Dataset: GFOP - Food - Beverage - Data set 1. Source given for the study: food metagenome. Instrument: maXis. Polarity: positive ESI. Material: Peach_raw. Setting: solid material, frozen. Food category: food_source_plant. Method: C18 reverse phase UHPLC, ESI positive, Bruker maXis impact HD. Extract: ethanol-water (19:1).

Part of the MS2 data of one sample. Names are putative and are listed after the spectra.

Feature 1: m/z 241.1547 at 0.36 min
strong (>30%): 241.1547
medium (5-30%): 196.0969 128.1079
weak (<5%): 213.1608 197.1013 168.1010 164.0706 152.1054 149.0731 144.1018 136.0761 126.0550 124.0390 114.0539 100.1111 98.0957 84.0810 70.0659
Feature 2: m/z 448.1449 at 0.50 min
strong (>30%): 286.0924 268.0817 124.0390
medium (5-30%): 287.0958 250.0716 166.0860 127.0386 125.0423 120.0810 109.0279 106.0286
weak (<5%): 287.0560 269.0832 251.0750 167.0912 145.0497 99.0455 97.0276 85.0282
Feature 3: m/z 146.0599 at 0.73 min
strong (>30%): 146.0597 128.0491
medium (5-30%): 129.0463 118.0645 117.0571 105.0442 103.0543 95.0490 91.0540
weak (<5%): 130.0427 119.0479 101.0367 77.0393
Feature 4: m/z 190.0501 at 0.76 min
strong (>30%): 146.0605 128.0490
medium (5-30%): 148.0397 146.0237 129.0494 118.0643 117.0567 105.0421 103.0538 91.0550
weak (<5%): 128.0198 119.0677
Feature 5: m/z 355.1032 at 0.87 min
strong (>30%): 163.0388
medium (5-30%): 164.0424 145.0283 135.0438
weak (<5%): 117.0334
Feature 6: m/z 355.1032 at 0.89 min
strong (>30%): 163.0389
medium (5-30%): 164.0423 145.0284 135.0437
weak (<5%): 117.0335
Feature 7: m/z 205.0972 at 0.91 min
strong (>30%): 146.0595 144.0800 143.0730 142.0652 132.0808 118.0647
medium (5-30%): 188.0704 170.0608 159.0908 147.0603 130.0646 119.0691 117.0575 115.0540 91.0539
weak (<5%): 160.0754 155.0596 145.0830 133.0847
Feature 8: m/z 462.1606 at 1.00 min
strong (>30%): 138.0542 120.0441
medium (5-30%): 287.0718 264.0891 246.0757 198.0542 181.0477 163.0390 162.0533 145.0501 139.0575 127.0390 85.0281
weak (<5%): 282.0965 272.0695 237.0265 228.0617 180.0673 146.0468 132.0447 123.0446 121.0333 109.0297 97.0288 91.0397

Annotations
1 (241.1547): Ion formula C12H21N2O3+; adduct and structure open.
Annotated peaks: 241.1547 precursor; 196.0969 C10H14NO3+ loss of C2H7N; 168.1010 C9H14NO2+ loss of C3H7NO; 164.0706 C9H10NO2+ loss of C3H11NO; 144.1018 C7H14NO2+ loss of C5H7NO; 136.0761 C8H10NO+; 128.1079 C7H14NO+; 126.0550 C6H8NO2+; 124.0390 C6H6NO2+; 114.0539 C5H8NO2+; 100.1111 C6H14N+; 98.0957 C6H12N+; 84.0810 C5H10N+; 70.0659 C4H8N+
2 (448.1449): Ion C18H26NO12+, likely [M+H]+ of C18H25NO12; structure open. (p = 0.98).
Annotated peaks: 287.0560 C15H11O6+; 286.0924 C12H16NO7+; 268.0817 C12H14NO6+; 250.0716 C12H12NO5+; 166.0860 C9H12NO2+; 127.0386 C6H7O3+; 124.0390 C6H6NO2+; 120.0810 C8H10N+; 109.0279 C6H5O2+; 106.0286 C6H4NO+
Candidates for C18H25NO12 [M+H]+, with the chance of each: O=C(OCC1OC(OC2(CO)OC(CO)C(O)C2O)C(O)C(O)C1O)c1cccnc1 (in silico) (0.16); O=C(OCC1OC(OC2OC(CO)C(O)C(O)C2O)C(O)C(O)C1O)c1cccnc1 (in silico) (0.05); none of these (0.79)
3 (146.0599): Ion formula C9H8NO+; adduct and structure open. Class: Isoquinolines and derivatives.
Annotated peaks: 146.0597 precursor; 128.0491 C9H6N+ loss of H2O; 118.0645 C8H8N+ loss of CO; 117.0571 C8H7N+•; 103.0543 C8H7+ loss of HNCO; 91.0540 C7H7+ loss of C2HNO; 77.0393 C6H5+ loss of C3H3NO
4 (190.0501): Ion formula C10H8NO3+; adduct and structure open. (p = 1.00).
Annotated peaks: 148.0397 C8H6NO2+ loss of C2H2O; 146.0605 C9H8NO+ loss of CO2; 128.0490 C9H6N+ loss of CH2O3; 118.0643 C8H8N+ loss of C2O3; 103.0538 C8H7+ loss of C2HNO3; 91.0550 C7H7+ loss of C3HNO3
Candidates, with the chance of each: 2-hydroxyquinolin-1-ium-1-carboxylic acid, O=C(O)[n+]1c(O)ccc2ccccc21 as [M+H]+ (0.23); quinolin-8-yl hydrogen carbonate, O=C(O)Oc1cccc2cccnc12 as [M+H]+ (0.13); 1-oxoisoquinoline-2-carboxylic acid, O=C(O)n1ccc2ccccc2c1=O as [M+H]+ (0.10); 4-oxoquinoline-1-carboxylic acid, O=C(O)n1ccc(=O)c2ccccc21 as [M+H]+ (0.07); none of these (0.47)
5 (355.1032): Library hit: Chlorogenic Acid; C16H18O9; [M+H]+; O=C(C=Cc1ccc(O)c(O)c1)OC1CC(O)(C(=O)O)CC(O)C1O. Alternative with the same formula: Cryptochlorogenic acid (O=C(C=Cc1ccc(O)c(O)c1)OC1C(O)CC(O)(C(=O)O)CC1O). Class: Organic oxygen compounds / Organooxygen compounds.
Annotated peaks: 163.0388 C9H7O3+; 145.0283 C9H5O2+; 135.0438 C8H7O2+; 117.0334 C8H5O+
6 (355.1032): [M+H]+, C16H18O9, O=C(C=Cc1ccc(O)c(O)c1)OC1CC(O)(C(=O)O)CC(O)C1O, Chlorogenic Acid [level 2] Could also be Cryptochlorogenic acid (O=C(C=Cc1ccc(O)c(O)c1)OC1C(O)CC(O)(C(=O)O)CC1O). Belongs to Organic oxygen compounds / Organooxygen compounds.
Annotated peaks: 163.0389 C9H7O3+; 145.0284 C9H5O2+; 135.0437 C8H7O2+; 117.0335 C8H5O+
7 (205.0972): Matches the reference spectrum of Tryptophan. Formula C11H12N2O2, ion [M+H]+, structure NC(Cc1c[nH]c2ccccc12)C(=O)O. (Indoles and derivatives).
Annotated peaks: 188.0704 C11H10NO2+ loss of NH3; 170.0608 C11H8NO+ loss of H2O + NH3; 159.0908 C10H11N2+ tryptophan immonium; 146.0595 C9H8NO+ loss of C2H5NO; 144.0800 C10H10N+ loss of CH3NO2; 143.0730 C10H9N+•; 142.0652 C10H8N+ loss of CH5NO2; 132.0808 C9H10N+ (piece *Cc1c[nH]c2ccccc12); 130.0646 C9H8N+ indolylmethyl (quinolinium); 118.0647 C8H8N+ (piece *c1c[nH]c2ccccc12); 117.0575 C8H7N+•; 115.0540 C9H7+ loss of C2H6N2O2; 91.0539 C7H7+
8 (462.1606): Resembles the [M+H]+ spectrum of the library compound (O=C(OC1C(CO)OC(OC2C(CO)OC(O)(CO)C2O)C(O)C1O)c1ccccc1Nc1ccccc1, m/z 538.1919); the precursor differs by -C6H4. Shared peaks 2, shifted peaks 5. So [M+H]+ of C19H27NO12. The link is tentative.
Annotated peaks: 282.0965 C13H16NO6+; 145.0501 C6H9O4+; 138.0542 C7H8NO2+; 127.0390 C6H7O3+; 120.0441 C7H6NO+; 91.0397 C3H7O3+
